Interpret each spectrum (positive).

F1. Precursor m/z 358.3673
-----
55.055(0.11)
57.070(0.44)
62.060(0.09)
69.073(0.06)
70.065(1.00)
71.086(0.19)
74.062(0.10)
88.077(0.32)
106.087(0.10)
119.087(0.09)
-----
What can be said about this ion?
Composition C22H48NO2+; not identified further. Retention time: 169 s.
Annotated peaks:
- 71.086: C5H11+
- 57.070: C4H9+
- 55.055: C4H7+

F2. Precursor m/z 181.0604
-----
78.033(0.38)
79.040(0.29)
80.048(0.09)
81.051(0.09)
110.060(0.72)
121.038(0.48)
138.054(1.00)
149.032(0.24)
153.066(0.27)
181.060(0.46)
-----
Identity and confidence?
Composition C8H9N2O3+; not identified further. Retention time: 39 s.
Annotated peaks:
- 181.060: precursor
- 153.066: C7H9N2O2+ (CO lost)
- 138.054: C7H8NO2+ (HNCO lost)
- 121.038: C6H5N2O+ (C2H4O2 lost)
- 110.060: C6H8NO+ (C2HNO2 lost)
- 80.048: C5H6N+
- 78.033: C5H4N+

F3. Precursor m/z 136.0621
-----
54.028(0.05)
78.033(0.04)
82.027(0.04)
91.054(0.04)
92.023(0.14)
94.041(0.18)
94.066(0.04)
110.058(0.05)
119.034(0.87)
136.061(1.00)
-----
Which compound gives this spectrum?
Composition C5H6N5+; not identified further. Class: Imidazopyrimidines. Retention time: 44 s.
Annotated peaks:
- 136.061: precursor
- 119.034: C5H3N4+ (NH3 lost)
- 94.041: C4H4N3+ (CH2N2 lost)
- 92.023: C4H2N3+ (CH4N2 lost)

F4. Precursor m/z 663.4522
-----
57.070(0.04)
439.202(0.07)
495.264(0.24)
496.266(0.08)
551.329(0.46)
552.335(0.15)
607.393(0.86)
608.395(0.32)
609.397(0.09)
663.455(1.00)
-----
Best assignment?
C42H63O4P, seen as [M+H]+. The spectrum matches Tris(2,4-di-tert-butylphenyl)phosphate, c1cc(C(C)(C)C)cc(C(C)(C)C)c1OP(=O)(Oc1ccc(C(C)(C)C)cc1C(C)(C)C)Oc1ccc(C(C)(C)C)cc1C(C)(C)C (MSI level 2). Class: Organic acids and derivatives / Organic phosphoric acids and derivatives. Retention time: 224 s.
Annotated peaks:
- 663.455: precursor
- 607.393: C38H56O4P+ (C4H8 lost)
- 551.329: C34H48O4P+
- 495.264: C30H40O4P+
- 439.202: C26H32O4P+

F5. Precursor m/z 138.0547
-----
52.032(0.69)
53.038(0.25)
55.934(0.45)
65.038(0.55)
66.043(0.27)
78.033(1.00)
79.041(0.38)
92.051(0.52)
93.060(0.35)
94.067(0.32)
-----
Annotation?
Composition C7H8NO2+; not identified further. Class: Pyridines and derivatives. Retention time: 9 s.
Annotated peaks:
- 92.051: C6H6N+ (CH2O2 lost)
- 78.033: C5H4N+ (C2H4O2 lost)
- 65.038: C5H5+ (C2H3NO2 lost)
- 53.038: C4H5+ (C3H3NO2 lost)

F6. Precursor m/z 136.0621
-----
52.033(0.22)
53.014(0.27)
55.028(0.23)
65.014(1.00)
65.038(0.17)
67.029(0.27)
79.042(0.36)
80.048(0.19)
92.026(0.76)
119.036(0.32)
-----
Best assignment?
Formula C5H5N5, ion [M+H]+. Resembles Adenine (Nc1nc[nH]c2ncnc1-2) but not peak for peak; possibly an isomer. Class: Imidazopyrimidines. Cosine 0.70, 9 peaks. Retention time: 42 s.
Annotated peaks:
- 119.036: C5H3N4+ (NH3 lost)
- 92.026: C4H2N3+ (CH4N2 lost)
- 67.029: C3H3N2+ (C2H3N3 lost)
- 65.014: C3HN2+ (C2H5N3 lost)
- 55.028: C2H3N2+ (C3H3N3 lost)
- 53.014: C2HN2+ (C3H5N3 lost)

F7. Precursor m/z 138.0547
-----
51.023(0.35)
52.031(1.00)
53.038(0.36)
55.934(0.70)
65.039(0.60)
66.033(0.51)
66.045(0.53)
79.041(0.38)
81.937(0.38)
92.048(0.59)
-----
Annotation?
Composition C7H8NO2+; not identified further. Class: Pyridines and derivatives. Retention time: 6 s.
Annotated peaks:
- 92.048: C6H6N+ (CH2O2 lost)
- 66.033: C4H4N+ (C3H4O2 lost)
- 65.039: C5H5+ (C2H3NO2 lost)
- 53.038: C4H5+ (C3H3NO2 lost)
- 51.023: C4H3+ (C3H5NO2 lost)

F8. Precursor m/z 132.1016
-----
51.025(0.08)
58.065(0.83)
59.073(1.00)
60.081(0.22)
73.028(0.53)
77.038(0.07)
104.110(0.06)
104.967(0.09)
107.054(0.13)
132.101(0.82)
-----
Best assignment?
Composition C6H14NO2+; not identified further. Class: Organonitrogen compounds. Retention time: 7 s.
Chance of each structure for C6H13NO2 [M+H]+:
- Beta-alanine betaine, C[N+](C)(C)CCC(=O)[O-], p=0.44
- other, p=0.56
Annotated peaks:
- 132.101: precursor
- 73.028: C3H5O2+ (C3H9N lost)
- 60.081: C3H10N+ (C3H4O2 lost)
- 58.065: C3H8N+ (C3H6O2 lost)

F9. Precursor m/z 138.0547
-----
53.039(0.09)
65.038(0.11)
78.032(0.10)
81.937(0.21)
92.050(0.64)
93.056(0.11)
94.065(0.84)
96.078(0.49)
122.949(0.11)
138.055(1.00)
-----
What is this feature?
Composition C7H8NO2+; not identified further. Class: Pyridines and derivatives. Retention time: 13 s.
Annotated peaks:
- 138.055: precursor
- 94.065: C6H8N+ (CO2 lost)
- 92.050: C6H6N+ (CH2O2 lost)
- 78.032: C5H4N+ (C2H4O2 lost)
- 65.038: C5H5+ (C2H3NO2 lost)
- 53.039: C4H5+ (C3H3NO2 lost)

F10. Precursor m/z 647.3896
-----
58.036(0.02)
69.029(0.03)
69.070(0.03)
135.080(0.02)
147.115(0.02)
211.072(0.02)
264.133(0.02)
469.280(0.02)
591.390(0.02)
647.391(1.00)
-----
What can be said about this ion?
No annotation. Retention time: 186 s.

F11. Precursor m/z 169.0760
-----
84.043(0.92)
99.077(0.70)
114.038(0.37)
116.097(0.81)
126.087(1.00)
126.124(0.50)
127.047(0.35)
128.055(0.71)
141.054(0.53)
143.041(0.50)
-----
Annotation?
Unassigned. Retention time: 66 s.

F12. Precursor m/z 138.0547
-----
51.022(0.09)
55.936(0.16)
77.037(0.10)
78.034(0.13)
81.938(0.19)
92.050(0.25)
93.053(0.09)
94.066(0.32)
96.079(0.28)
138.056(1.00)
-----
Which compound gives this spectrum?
Composition C7H8NO2+; not identified further. Class: Pyridines and derivatives. Retention time: 11 s.
Annotated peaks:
- 138.056: precursor
- 94.066: C6H8N+ (CO2 lost)
- 92.050: C6H6N+ (CH2O2 lost)
- 78.034: C5H4N+ (C2H4O2 lost)
- 77.037: C6H5+ (CH3NO2 lost)
- 51.022: C4H3+ (C3H5NO2 lost)

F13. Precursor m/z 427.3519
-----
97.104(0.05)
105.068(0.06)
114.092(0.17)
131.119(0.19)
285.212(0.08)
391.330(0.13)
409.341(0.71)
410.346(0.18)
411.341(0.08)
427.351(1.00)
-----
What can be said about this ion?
Tentative composition C24H47N2O4+. Retention time: 118 s.
Annotated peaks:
- 427.351: precursor
- 409.341: C24H45N2O3+ (H2O lost)
- 391.330: C24H43N2O2+ (2 H2O lost)
- 131.119: C6H15N2O+
- 114.092: C6H12NO+
- 105.068: C8H9+

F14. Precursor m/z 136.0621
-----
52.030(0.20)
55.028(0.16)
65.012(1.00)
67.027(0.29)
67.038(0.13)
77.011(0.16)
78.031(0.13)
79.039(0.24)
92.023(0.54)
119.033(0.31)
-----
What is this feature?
[M+H]+ of C5H5N5. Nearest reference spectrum Adenine, Nc1nc[nH]c2ncnc1-2; the fit is partial, so an isomer is as likely. Belongs to Imidazopyrimidines. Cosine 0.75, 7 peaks. Retention time: 35 s.
Annotated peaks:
- 119.033: C5H3N4+ (NH3 lost)
- 92.023: C4H2N3+ (CH4N2 lost)
- 67.027: C3H3N2+ (C2H3N3 lost)
- 65.012: C3HN2+ (C2H5N3 lost)
- 55.028: C2H3N2+ (C3H3N3 lost)

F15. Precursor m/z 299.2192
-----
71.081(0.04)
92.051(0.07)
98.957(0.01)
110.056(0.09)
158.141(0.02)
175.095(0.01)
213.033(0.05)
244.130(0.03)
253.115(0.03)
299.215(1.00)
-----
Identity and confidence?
Unassigned. Retention time: 137 s.

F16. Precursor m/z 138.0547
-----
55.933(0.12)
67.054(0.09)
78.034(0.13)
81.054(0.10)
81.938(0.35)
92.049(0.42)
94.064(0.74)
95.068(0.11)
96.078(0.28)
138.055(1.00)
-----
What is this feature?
Composition C7H8NO2+; not identified further. Class: Pyridines and derivatives. Retention time: 16 s.
Annotated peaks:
- 138.055: precursor
- 94.064: C6H8N+ (CO2 lost)
- 92.049: C6H6N+ (CH2O2 lost)
- 78.034: C5H4N+ (C2H4O2 lost)
- 67.054: C5H7+ (C2HNO2 lost)

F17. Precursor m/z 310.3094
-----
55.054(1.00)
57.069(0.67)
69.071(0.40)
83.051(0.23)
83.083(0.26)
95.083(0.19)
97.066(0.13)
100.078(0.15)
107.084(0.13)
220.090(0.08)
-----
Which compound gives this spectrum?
Composition C20H40NO+; not identified further. Retention time: 198 s.
Annotated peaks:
- 107.084: C8H11+
- 97.066: C6H9O+
- 69.071: C5H9+
- 57.069: C4H9+
- 55.054: C4H7+

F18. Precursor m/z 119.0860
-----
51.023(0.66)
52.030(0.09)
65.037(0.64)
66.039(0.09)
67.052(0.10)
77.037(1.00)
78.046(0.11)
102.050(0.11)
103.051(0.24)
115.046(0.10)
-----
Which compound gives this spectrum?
Composition C9H11+; not identified further. Retention time: 128 s.
Annotated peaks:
- 77.037: C6H5+ (C3H6 lost)
- 65.037: C5H5+ (C4H6 lost)
- 51.023: C4H3+ (C5H8 lost)

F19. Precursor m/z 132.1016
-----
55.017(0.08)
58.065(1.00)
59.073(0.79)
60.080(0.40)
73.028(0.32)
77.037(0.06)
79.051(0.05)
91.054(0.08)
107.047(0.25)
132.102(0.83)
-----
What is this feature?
C6H14NO2+; most likely C6H13NO2 as [M+H]+. No structure assigned. Retention time: 16 s.
Chance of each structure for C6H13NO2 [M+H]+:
- Beta-alanine betaine, C[N+](C)(C)CCC(=O)[O-], p=0.56
- other, p=0.44
Annotated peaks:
- 132.102: precursor
- 73.028: C3H5O2+ (C3H9N lost)
- 60.080: C3H10N+ (C3H4O2 lost)
- 58.065: C3H8N+ (C3H6O2 lost)
- 55.017: C3H3O+ (C3H11NO lost)

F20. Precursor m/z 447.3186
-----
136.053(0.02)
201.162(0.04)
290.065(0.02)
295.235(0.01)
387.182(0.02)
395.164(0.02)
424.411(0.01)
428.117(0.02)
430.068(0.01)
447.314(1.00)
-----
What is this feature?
No annotation. Retention time: 109 s.

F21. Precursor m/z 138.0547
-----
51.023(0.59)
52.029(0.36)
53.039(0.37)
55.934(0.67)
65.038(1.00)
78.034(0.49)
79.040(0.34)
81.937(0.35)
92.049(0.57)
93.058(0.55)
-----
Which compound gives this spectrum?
Composition C7H8NO2+; not identified further. Class: Pyridines and derivatives. Retention time: 15 s.
Annotated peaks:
- 92.049: C6H6N+ (CH2O2 lost)
- 78.034: C5H4N+ (C2H4O2 lost)
- 65.038: C5H5+ (C2H3NO2 lost)
- 53.039: C4H5+ (C3H3NO2 lost)
- 51.023: C4H3+ (C3H5NO2 lost)

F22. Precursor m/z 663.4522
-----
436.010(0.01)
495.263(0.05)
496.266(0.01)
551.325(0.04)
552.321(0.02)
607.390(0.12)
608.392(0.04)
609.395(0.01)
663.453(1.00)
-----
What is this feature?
Tentative: Tris(2,4-di-tert-butylphenyl)phosphate (C42H63O4P, [M+H]+), CC(C)(C)c1ccc(OP(=O)(Oc2ccc(C(C)(C)C)cc2C(C)(C)C)Oc2ccc(C(C)(C)C)cc2C(C)(C)C)c(C(C)(C)C)c1, or a close isomer. Belongs to Organic phosphoric acids and derivatives. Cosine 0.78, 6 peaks. Retention time: 226 s.
Annotated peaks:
- 663.453: precursor
- 607.390: C38H56O4P+ (C4H8 lost)
- 551.325: C34H48O4P+
- 495.263: C30H40O4P+

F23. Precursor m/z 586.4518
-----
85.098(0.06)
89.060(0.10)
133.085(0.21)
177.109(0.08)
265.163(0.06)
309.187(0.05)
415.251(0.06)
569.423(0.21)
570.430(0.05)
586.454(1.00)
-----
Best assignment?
C29H64NO10+; most likely C29H60O10 as [M+NH4]+. No structure assigned. Class: Organooxygen compounds. Retention time: 146 s.
Chance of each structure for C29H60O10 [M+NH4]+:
- CCCCCCCCCCCOCCOCCOCCOCCOCCOCCOCCOCCOCCO, p=0.44
- other, p=0.56
Annotated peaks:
- 586.454: precursor
- 569.423: C29H61O10+ (NH3 lost)
- 415.251: C18H39O10+
- 265.163: C12H25O6+
- 133.085: C6H13O3+
- 89.060: C4H9O2+

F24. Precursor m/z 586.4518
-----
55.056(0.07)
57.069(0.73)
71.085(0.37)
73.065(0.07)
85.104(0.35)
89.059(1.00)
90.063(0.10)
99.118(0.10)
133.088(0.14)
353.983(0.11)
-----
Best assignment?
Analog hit: Polidocanol | CCCCCCCCCCCCOCCOCCOCCOCCOCCOCCOCCOCCOCCO | [M+NH4]+ | delta -14.0157 | -CH2. Likely C29H60O10, observed as [M+NH4]+. Treat the relationship as a lead only. Retention time: 146 s.
Annotated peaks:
- 99.118: C7H15+
- 89.059: C4H9O2+
- 73.065: C4H9O+
- 71.085: C5H11+
- 57.069: C4H9+

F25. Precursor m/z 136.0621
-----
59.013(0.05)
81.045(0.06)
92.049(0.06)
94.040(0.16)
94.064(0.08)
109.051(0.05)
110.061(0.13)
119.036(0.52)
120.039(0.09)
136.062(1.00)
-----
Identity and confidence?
Composition C5H6N5+; not identified further. Retention time: 42 s.
Annotated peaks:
- 119.036: C5H3N4+ (NH3 lost)
- 109.051: C4H5N4+ (HCN lost)
- 94.040: C4H4N3+ (CH2N2 lost)
- 81.045: C4H5N2+ (CHN3 lost)

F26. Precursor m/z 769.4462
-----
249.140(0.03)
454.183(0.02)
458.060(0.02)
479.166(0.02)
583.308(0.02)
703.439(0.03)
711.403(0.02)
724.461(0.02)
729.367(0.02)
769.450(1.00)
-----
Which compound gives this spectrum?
Not annotated. Retention time: 166 s.

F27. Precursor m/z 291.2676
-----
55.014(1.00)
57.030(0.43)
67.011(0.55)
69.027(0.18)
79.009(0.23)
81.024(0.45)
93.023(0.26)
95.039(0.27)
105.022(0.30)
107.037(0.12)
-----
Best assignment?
Unknown. Retention time: 131 s.

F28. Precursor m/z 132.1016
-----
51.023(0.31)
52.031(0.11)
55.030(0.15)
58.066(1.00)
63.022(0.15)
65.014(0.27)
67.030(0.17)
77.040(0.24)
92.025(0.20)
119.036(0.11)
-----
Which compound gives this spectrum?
C6H14NO2+; most likely C6H13NO2 as [M+H]+. No structure assigned. Retention time: 41 s.
Annotated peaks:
- 63.022: C5H3+ (CH11NO2 lost)
- 58.066: C3H8N+ (C3H6O2 lost)
- 51.023: C4H3+ (C2H11NO2 lost)

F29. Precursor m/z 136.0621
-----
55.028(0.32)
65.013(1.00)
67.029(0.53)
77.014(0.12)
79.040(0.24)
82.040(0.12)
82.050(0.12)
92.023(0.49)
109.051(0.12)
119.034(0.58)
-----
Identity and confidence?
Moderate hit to Adenine, n1cnc2c(N)nc[nH]c1-2; C5H5N5 as [M+H]+. The formula is firmer than the structure. (Organoheterocyclic compounds > Imidazopyrimidines). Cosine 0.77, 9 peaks. Retention time: 44 s.
Annotated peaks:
- 119.034: C5H3N4+ (NH3 lost)
- 109.051: C4H5N4+ (HCN lost)
- 92.023: C4H2N3+ (CH4N2 lost)
- 82.040: C3H4N3+ (C2H2N2 lost)
- 77.014: C4HN2+ (CH5N3 lost)
- 67.029: C3H3N2+ (C2H3N3 lost)
- 65.013: C3HN2+ (C2H5N3 lost)
- 55.028: C2H3N2+ (C3H3N3 lost)

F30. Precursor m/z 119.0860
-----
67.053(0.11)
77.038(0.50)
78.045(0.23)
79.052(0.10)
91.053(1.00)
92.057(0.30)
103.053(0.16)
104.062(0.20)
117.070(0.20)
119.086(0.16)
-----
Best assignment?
Composition C9H11+; not identified further. Class: Benzene and substituted derivatives. Retention time: 128 s.
Annotated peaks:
- 119.086: precursor
- 103.053: C8H7+ (CH4 lost)
- 91.053: C7H7+ (C2H4 lost)
- 77.038: C6H5+ (C3H6 lost)
- 67.053: C5H7+ (C4H4 lost)

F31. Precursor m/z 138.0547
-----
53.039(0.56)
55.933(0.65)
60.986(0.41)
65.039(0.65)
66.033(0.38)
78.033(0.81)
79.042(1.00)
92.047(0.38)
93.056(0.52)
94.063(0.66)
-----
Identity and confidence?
Composition C7H8NO2+; not identified further. Class: Pyridines and derivatives. Retention time: 13 s.
Annotated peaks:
- 78.033: C5H4N+ (C2H4O2 lost)
- 66.033: C4H4N+ (C3H4O2 lost)
- 65.039: C5H5+ (C2H3NO2 lost)
- 53.039: C4H5+ (C3H3NO2 lost)

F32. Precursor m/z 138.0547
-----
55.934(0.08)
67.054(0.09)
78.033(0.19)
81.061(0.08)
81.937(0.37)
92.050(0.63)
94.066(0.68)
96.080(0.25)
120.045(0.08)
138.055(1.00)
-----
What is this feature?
Composition C7H8NO2+; not identified further. Class: Pyridines and derivatives. Retention time: 9 s.
Annotated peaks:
- 138.055: precursor
- 120.045: C7H6NO+ (H2O lost)
- 94.066: C6H8N+ (CO2 lost)
- 92.050: C6H6N+ (CH2O2 lost)
- 78.033: C5H4N+ (C2H4O2 lost)
- 67.054: C5H7+ (C2HNO2 lost)

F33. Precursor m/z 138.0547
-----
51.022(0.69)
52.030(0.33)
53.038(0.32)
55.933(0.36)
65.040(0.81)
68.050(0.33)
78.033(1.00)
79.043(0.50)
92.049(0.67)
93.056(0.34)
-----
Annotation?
Composition C7H8NO2+; not identified further. Class: Pyridines and derivatives. Retention time: 11 s.
Annotated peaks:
- 92.049: C6H6N+ (CH2O2 lost)
- 78.033: C5H4N+ (C2H4O2 lost)
- 68.050: C4H6N+ (C3H2O2 lost)
- 53.038: C4H5+ (C3H3NO2 lost)
- 51.022: C4H3+ (C3H5NO2 lost)

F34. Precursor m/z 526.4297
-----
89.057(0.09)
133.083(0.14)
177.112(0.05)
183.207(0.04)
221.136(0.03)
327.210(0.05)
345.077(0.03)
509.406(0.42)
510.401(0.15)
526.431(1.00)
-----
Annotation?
Composition C27H60NO8+; not identified further. Class: Organooxygen compounds. Retention time: 162 s.
Annotated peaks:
- 526.431: precursor
- 510.401: C26H56NO8+ (CH4 lost)
- 509.406: C27H57O8+ (NH3 lost)

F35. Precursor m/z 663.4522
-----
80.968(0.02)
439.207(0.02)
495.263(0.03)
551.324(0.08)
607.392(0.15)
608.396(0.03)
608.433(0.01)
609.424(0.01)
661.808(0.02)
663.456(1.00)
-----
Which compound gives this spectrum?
C42H63O4P, [M+H]+: Tris(2,4-di-tert-butylphenyl)phosphate or an isomer (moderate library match). C(C)(C)(C)c1ccc(OP(=O)(Oc2ccc(C(C)(C)C)cc2C(C)(C)C)Oc2ccc(C(C)(C)C)cc2C(C)(C)C)c(C(C)(C)C)c1. (Organic phosphoric acids and derivatives). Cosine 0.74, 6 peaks. Retention time: 228 s.
Annotated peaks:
- 663.456: precursor
- 607.392: C38H56O4P+ (C4H8 lost)
- 495.263: C30H40O4P+

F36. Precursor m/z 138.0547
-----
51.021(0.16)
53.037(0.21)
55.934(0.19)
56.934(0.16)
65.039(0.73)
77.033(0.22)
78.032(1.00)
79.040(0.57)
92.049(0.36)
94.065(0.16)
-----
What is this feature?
Composition C7H8NO2+; not identified further. Class: Pyridines and derivatives. Retention time: 17 s.
Annotated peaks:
- 94.065: C6H8N+ (CO2 lost)
- 92.049: C6H6N+ (CH2O2 lost)
- 78.032: C5H4N+ (C2H4O2 lost)
- 65.039: C5H5+ (C2H3NO2 lost)
- 53.037: C4H5+ (C3H3NO2 lost)
- 51.021: C4H3+ (C3H5NO2 lost)

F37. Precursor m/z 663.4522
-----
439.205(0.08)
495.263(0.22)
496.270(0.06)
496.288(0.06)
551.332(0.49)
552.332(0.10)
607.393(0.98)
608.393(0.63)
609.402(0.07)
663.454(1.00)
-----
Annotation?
[M+H]+ of Tris(2,4-di-tert-butylphenyl)phosphate (C42H63O4P); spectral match. CC(C)(C)c1cc(C(C)(C)C)ccc1OP(=O)(Oc1ccc(C(C)(C)C)cc1C(C)(C)C)Oc1ccc(C(C)(C)C)cc1C(C)(C)C. Compound class: Organic phosphoric acids and derivatives. Retention time: 227 s.
Annotated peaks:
- 663.454: precursor
- 609.402: C38H58O4P+ (C4H6 lost)
- 607.393: C38H56O4P+ (C4H8 lost)
- 551.332: C34H48O4P+
- 495.263: C30H40O4P+
- 439.205: C26H32O4P+

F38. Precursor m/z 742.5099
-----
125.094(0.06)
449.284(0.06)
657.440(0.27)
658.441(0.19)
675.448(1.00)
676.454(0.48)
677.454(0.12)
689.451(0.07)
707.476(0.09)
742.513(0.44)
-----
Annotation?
Composition C40H72NO11+; not identified further. Retention time: 164 s.
Annotated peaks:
- 742.513: precursor
- 707.476: C40H67O10+ (H2O + NH3 lost)
- 675.448: C39H63O9+ (CH9NO2 lost)
- 449.284: C26H41O6+

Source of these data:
Source: Antarctic bacteria
Instrument: Agilent QTOF
Study: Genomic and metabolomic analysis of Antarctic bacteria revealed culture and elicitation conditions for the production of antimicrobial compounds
